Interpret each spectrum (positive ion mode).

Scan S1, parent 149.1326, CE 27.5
{55.055, 104} = C4H7+ (loss of C7H10)
{65.039, 625} = C5H5+ (loss of C6H12)
{67.055, 288} = C5H7+ (loss of C6H10)
{69.071, 208} = C5H9+ (loss of C6H8)
{79.055, 552} = C6H7+ (loss of C5H10)
{81.071, 900} = C6H9+ (loss of C5H8)
{91.055, 295} = C7H7+ (loss of C4H10)
{93.034, 162}
{93.070, 1000} = C7H9+ (loss of C4H8)
{95.086, 146} = C7H11+ (loss of C4H6)
{105.070, 86} = C8H9+ (loss of C3H8)
{107.050, 324}
{107.086, 736} = C8H11+ (loss of C3H6)
{111.045, 111}
{121.029, 925}
{121.040, 248}
{121.101, 304} = C9H13+ (loss of C2H4)
{149.133, 803} = precursor
Best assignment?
The ion is C11H17+.

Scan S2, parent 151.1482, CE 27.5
{55.055, 57} = C4H7+ (loss of C7H12)
{56.966, 29}
{65.039, 22}
{67.055, 832} = C5H7+ (loss of C6H12)
{69.071, 35}
{79.055, 47} = C6H7+ (loss of C5H12)
{81.071, 418} = C6H9+ (loss of C5H10)
{91.055, 29}
{93.071, 45} = C7H9+ (loss of C4H10)
{95.050, 25}
{95.086, 1000} = C7H11+ (loss of C4H8)
{107.050, 40}
{107.086, 25}
{108.057, 21}
{109.102, 513} = C8H13+ (loss of C3H6)
{119.018, 26}
{151.148, 118} = precursor
Identity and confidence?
The ion is C11H19+.

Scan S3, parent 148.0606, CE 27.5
{56.050, 49} = C3H6N+ (loss of C2H4O4)
{84.045, 1000} = C4H6NO+ (loss of CH2O2 + H2O)
{85.029, 29} = C4H5O2+ (loss of CH5NO2)
{102.055, 216} = C4H8NO2+ (loss of CH2O2)
{130.050, 141} = C5H8NO3+ (loss of H2O)
{148.060, 26} = precursor
Annotation?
Putatively glutamic acid (C5H9NO4, [M+H]+): NC(CCC(=O)O)C(=O)O. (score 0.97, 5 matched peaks).

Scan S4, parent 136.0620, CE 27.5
{69.969, 8}
{91.055, 14}
{94.041, 22} = C4H4N3+ (loss of CH2N2)
{109.051, 6} = C4H5N4+ (loss of HCN)
{119.036, 75} = C5H3N4+ (loss of NH3)
{136.062, 1000} = precursor
Identity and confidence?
The ion is C5H6N5+.

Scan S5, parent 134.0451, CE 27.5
{57.034, 178} = C3H5O+ (loss of CH3NO3)
{69.034, 37}
{70.030, 79} = C3H4NO+ (loss of CH2O2 + H2O)
{73.029, 34}
{74.024, 1000} = C2H4NO2+ (loss of C2H4O2)
{81.034, 49}
{82.014, 68}
{85.029, 33}
{88.040, 612} = C3H6NO2+ (loss of CH2O2)
{100.025, 139}
{101.009, 142}
{102.024, 36}
{113.009, 42}
{116.035, 51} = C4H6NO3+ (loss of H2O)
{119.019, 166}
{124.025, 82}
{131.019, 89}
{134.046, 33} = precursor
Best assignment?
Aspartic acid, NC(CC(=O)O)C(=O)O; C4H7NO4, [M+H]+. No standard was run.
Structure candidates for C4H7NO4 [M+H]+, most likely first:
- Aspartic acid, NC(CC(=O)O)C(=O)O 0.94
- something else 0.06

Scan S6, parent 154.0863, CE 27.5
{91.055, 302} = C7H7+ (loss of CH5NO2)
{119.049, 216} = C8H7O+ (loss of H2O + NH3)
{137.060, 1000} = C8H9O2+ (loss of NH3)
Which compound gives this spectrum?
The ion is C8H12NO2+.

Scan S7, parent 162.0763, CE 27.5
{56.050, 158} = C3H6N+
{84.045, 1000} = C4H6NO+ (loss of C2H6O3)
{102.056, 30} = C4H8NO2+ (*CCC(N)C(=O)O)
{116.071, 423} = C5H10NO2+ (loss of CH2O2)
{130.050, 197} = C5H8NO3+ (loss of CH4O)
{145.050, 66} = C6H9O4+ (loss of NH3)
{162.076, 56} = precursor
Identity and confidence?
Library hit: Glutamic acid gamma methyl ester; C6H11NO4; [M+H]+; COC(=O)CCC(N)C(=O)O.

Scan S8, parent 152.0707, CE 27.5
{53.039, 70} = C4H5+ (loss of C4H5NO2)
{67.055, 32}
{75.019, 33}
{79.055, 220} = C6H7+ (loss of C2H3NO2)
{82.027, 32}
{92.058, 44}
{95.050, 217} = C6H7O+ (loss of C2H3NO)
{98.976, 29}
{106.065, 104} = C7H8N+ (loss of CH2O2)
{107.050, 186} = C7H7O+ (loss of CH3NO)
{110.035, 112}
{115.014, 53}
{123.044, 1000} = C7H7O2+ (loss of CH3N)
{124.019, 52}
{134.060, 235} = C8H8NO+ (loss of H2O)
{135.031, 208}
{135.044, 90} = C8H7O2+ (loss of NH3)
{152.070, 268} = precursor
Which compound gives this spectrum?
The ion is C8H10NO2+.
Structure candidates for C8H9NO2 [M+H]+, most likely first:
- Dopamine quinone, NCCC1=CC(=O)C(=O)C=C1 0.16
- 2,3,3a,7a-tetrahydro-1H-isoindole-4,7-dione, O=C1C=CC(=O)C2CNCC12 0.04
- something else 0.80

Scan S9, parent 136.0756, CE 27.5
{58.030, 714} = C2H4NO+ (loss of C6H6)
{79.055, 91} = C6H7+ (loss of C2H3NO)
{91.055, 385} = C7H7+ (loss of CH3NO)
{104.063, 22}
{117.057, 35}
{118.065, 324} = C8H8N+ (loss of H2O)
{119.073, 1000} = C8H9N+•
{136.076, 689} = precursor
Best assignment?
The ion is C8H10NO+.

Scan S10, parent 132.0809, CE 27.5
{79.055, 13}
{86.097, 22}
{91.055, 19} = C7H7+ (loss of C2H3N)
{104.050, 9}
{105.070, 63} = C8H9+ (loss of HCN)
{115.055, 128} = C9H7+ (loss of NH3)
{117.058, 375} = C8H7N+•
{130.065, 59}
{132.081, 1000} = precursor
Annotation?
The ion is C9H10N+.

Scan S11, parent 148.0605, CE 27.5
{56.050, 57} = C3H6N+ (loss of C2H4O4)
{84.045, 1000} = C4H6NO+ (loss of CH2O2 + H2O)
{84.081, 28}
{85.029, 29} = C4H5O2+ (loss of CH5NO2)
{85.048, 20}
{102.056, 201} = C4H8NO2+ (loss of CH2O2)
{120.081, 22}
{130.050, 137} = C5H8NO3+ (loss of H2O)
{148.061, 33} = precursor
Best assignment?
[M+H]+ of glutamic acid (C5H9NO4); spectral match. OC(=O)C(N)CCC(=O)O. Class: Organic acids and derivatives / Carboxylic acids and derivatives. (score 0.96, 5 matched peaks).

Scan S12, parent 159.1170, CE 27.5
{56.966, 60}
{67.055, 32} = C5H7+ (loss of C7H8)
{76.934, 25}
{91.055, 132} = C7H7+ (loss of C5H8)
{98.976, 53}
{105.070, 170} = C8H9+ (loss of C4H6)
{115.055, 37} = C9H7+ (loss of C3H8)
{116.986, 32}
{117.070, 303} = C9H9+ (loss of C3H6)
{117.960, 36}
{119.086, 76} = C9H11+ (loss of C3H4)
{129.070, 135} = C10H9+ (loss of C2H6)
{130.078, 165} = C10H10+•
{131.086, 765} = C10H11+ (loss of C2H4)
{141.018, 43}
{144.093, 188} = C11H12+•
{157.102, 32}
{159.117, 1000} = precursor
Best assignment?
The ion is C12H15+.

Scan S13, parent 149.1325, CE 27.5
{55.055, 76} = C4H7+ (loss of C7H10)
{65.039, 447} = C5H5+ (loss of C6H12)
{67.055, 53} = C5H7+ (loss of C6H10)
{69.071, 189} = C5H9+ (loss of C6H8)
{79.055, 166} = C6H7+ (loss of C5H10)
{81.071, 299} = C6H9+ (loss of C5H8)
{91.055, 253} = C7H7+ (loss of C4H10)
{93.034, 48}
{93.070, 1000} = C7H9+ (loss of C4H8)
{95.086, 48} = C7H11+ (loss of C4H6)
{105.070, 99} = C8H9+ (loss of C3H8)
{107.086, 545} = C8H11+ (loss of C3H6)
{111.044, 66}
{121.029, 626}
{121.040, 205}
{121.101, 292} = C9H13+ (loss of C2H4)
{122.060, 92}
{149.133, 512} = precursor
What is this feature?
The ion is C11H17+.

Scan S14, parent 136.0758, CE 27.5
{58.030, 718} = C2H4NO+ (loss of C6H6)
{79.055, 83} = C6H7+ (loss of C2H3NO)
{91.055, 454} = C7H7+ (loss of CH3NO)
{94.042, 24}
{104.063, 21}
{117.057, 36}
{118.066, 339} = C8H8N+ (loss of H2O)
{119.050, 23}
{119.073, 1000} = C8H9N+•
{120.077, 26}
{136.076, 754} = precursor
What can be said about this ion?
The ion is C8H10NO+.

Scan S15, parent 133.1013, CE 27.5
{53.039, 21}
{55.055, 31} = C4H7+ (loss of C6H6)
{74.024, 24}
{79.055, 59} = C6H7+ (loss of C4H6)
{91.055, 202} = C7H7+ (loss of C3H6)
{93.071, 39} = C7H9+ (loss of C3H4)
{103.055, 30} = C8H7+ (loss of C2H6)
{105.070, 608} = C8H9+ (loss of C2H4)
{115.055, 58}
{117.070, 40} = C9H9+ (loss of CH4)
{118.078, 58}
{131.086, 80}
{133.101, 1000} = precursor
What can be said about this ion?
The ion is C10H13+.

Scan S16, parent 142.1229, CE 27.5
{55.055, 13}
{56.050, 125} = C3H6N+ (loss of C5H10O)
{57.071, 27} = C4H9+ (loss of C4H7NO)
{68.050, 314} = C4H6N+ (loss of C4H10O)
{69.034, 27} = C4H5O+ (loss of C4H11N)
{69.071, 52} = C5H9+ (loss of C3H7NO)
{71.086, 86} = C5H11+ (loss of C3H5NO)
{72.045, 648} = C3H6NO+ (loss of C5H10)
{80.050, 36} = C5H6N+ (loss of C3H10O)
{82.066, 108} = C5H8N+ (loss of C3H8O)
{84.081, 212} = C5H10N+ (loss of C3H6O)
{86.061, 131} = C4H8NO+ (loss of C4H8)
{95.086, 84} = C7H11+ (loss of CH5NO)
{97.029, 31}
{114.092, 17}
{124.112, 535} = C8H14N+ (loss of H2O)
{125.023, 55}
{142.123, 1000} = precursor
Which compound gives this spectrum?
The ion is C8H16NO+.
Structure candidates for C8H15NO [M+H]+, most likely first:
- 3-(pentylamino)prop-2-enal, CCCCCNC=CC=O 0.15
- something else 0.85

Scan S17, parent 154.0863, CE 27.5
{91.055, 364} = C7H7+ (loss of CH5NO2)
{109.065, 20}
{119.049, 231} = C8H7O+ (loss of H2O + NH3)
{137.060, 1000} = C8H9O2+ (loss of NH3)
What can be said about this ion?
The ion is C8H12NO2+. Likely class: Phenols.

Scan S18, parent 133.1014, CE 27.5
{55.055, 18} = C4H7+ (loss of C6H6)
{79.055, 38} = C6H7+ (loss of C4H6)
{91.055, 125} = C7H7+ (loss of C3H6)
{93.071, 46} = C7H9+ (loss of C3H4)
{95.050, 11}
{103.055, 14}
{105.070, 359} = C8H9+ (loss of C2H4)
{107.086, 12}
{115.055, 47}
{117.070, 60} = C9H9+ (loss of CH4)
{118.078, 61} = C9H10+•
{131.086, 55}
{133.101, 1000} = precursor
Best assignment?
The ion is C10H13+. Likely class: Benzene and substituted derivatives.

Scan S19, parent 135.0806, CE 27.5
{55.019, 198} = C3H3O+ (loss of C6H8)
{56.966, 67}
{65.039, 92} = C5H5+ (loss of C4H6O)
{67.055, 82} = C5H7+ (loss of C4H4O)
{69.034, 215} = C4H5O+ (loss of C5H6)
{79.055, 671} = C6H7+ (loss of C3H4O)
{91.055, 1000} = C7H7+ (loss of C2H4O)
{93.070, 240} = C7H9+ (loss of C2H2O)
{95.050, 110} = C6H7O+ (loss of C3H4)
{105.070, 406} = C8H9+ (loss of CH2O)
{107.050, 152} = C7H7O+ (loss of C2H4)
{107.086, 866} = C8H11+ (loss of CO)
{109.065, 198} = C7H9O+ (loss of C2H2)
{115.055, 320}
{117.070, 270} = C9H9+ (loss of H2O)
{119.036, 65}
{119.061, 117}
{135.081, 810} = precursor
What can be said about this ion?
The ion is C9H11O+.

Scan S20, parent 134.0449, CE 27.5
{70.030, 61} = C3H4NO+ (loss of CH2O2 + H2O)
{74.024, 1000} = C2H4NO2+ (loss of C2H4O2)
{88.040, 546} = C3H6NO2+ (loss of CH2O2)
{116.035, 63} = C4H6NO3+ (loss of H2O)
{134.045, 37} = precursor
Identity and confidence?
Aspartic acid, NC(CC(=O)O)C(=O)O; C4H7NO4, [M+H]+. No standard was run.
Structure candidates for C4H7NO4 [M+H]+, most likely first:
- Aspartic acid, NC(CC(=O)O)C(=O)O 0.97
- something else 0.03

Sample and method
Species named by the depositors: Erythrina variegata
Acquired on: Q Exactive
Title: Reference metabolome of Erythrina variegata, several tissues, redundant spectra removed
